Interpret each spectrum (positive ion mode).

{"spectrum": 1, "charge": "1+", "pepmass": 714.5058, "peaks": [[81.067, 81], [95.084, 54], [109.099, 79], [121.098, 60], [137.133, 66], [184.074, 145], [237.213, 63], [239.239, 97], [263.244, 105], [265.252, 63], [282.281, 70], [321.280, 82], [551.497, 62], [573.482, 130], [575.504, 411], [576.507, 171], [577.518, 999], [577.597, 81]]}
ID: Peaks explained: 577.518 C37H69O4+, 575.504 C37H67O4+, 321.280 C21H37O2+, 265.252 C18H33O+, 137.133 C10H17+. The ion is C39H73NO8P+. Likely class: Glycerophospholipids. RT 8.1 min.

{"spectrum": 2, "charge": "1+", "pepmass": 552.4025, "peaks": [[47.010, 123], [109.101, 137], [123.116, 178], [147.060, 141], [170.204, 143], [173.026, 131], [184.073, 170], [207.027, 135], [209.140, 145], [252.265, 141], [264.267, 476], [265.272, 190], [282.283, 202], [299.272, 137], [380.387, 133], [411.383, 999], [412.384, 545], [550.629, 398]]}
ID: Best ion formula, uncertain: C28H59NO7P+. Likely class: Glycerophospholipids. RT 9.3 min.

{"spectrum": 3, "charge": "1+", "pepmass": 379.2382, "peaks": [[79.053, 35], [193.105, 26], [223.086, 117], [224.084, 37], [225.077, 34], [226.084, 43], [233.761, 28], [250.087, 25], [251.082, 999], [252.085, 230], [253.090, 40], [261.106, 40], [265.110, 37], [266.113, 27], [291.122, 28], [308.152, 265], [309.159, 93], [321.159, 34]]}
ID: Fragment formulas: 309.159 C19H21N2O2+, 251.082 C15H11N2O2+, 223.086 C14H11N2O+. Likely formula C24H30N2O2 ([M+H]+, ion C24H31N2O2+). Likely class: Anthracenes. RT 9.5 min.
Ranked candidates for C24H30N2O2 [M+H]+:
- 1,4-bis(pentylamino)anthracene-9,10-dione, CCCCCNc1ccc(NCCCCC)c2c1C(=O)c1ccccc1C2=O 0.51
- 1,4-bis(3-methylbutylamino)anthracene-9,10-dione, CC(C)CCNc1ccc(NCCC(C)C)c2c1C(=O)c1ccccc1C2=O 0.10
- something else 0.39

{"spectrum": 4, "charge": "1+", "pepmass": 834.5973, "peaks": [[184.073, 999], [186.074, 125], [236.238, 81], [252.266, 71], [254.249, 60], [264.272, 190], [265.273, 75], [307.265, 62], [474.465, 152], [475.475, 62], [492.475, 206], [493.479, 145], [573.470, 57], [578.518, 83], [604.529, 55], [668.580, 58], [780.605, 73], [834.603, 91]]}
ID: Lipid: PC 40:6 (C48H84NO8P, [M+H]+). Only the total of carbons and double bonds is known. RT 9.6 min.

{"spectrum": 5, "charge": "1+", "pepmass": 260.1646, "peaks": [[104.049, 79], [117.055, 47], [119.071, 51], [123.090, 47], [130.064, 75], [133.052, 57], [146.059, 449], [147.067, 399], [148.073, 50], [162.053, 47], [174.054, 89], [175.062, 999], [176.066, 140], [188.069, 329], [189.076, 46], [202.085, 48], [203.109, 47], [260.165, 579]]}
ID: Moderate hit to 2-heptyl-3-hydroxy-4(1H)-Quinolone, CCCCCCCc1[nH]c2ccccc2c(=O)c1O; C16H21NO2 as [M+H]+. The formula is firmer than the structure. Compound class: Organoheterocyclic compounds / Quinolines and derivatives. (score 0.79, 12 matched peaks). RT 11.8 min.

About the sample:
Organism listed for the study: Homo sapiens
Instrument: maXis
Preparation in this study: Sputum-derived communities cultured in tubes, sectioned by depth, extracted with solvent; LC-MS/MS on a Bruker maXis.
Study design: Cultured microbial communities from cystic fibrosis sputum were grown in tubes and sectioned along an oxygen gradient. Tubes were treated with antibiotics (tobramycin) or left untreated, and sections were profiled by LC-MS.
Material: sputum culture section
Treatment: untreated
Title: 3D WinCF Tubes
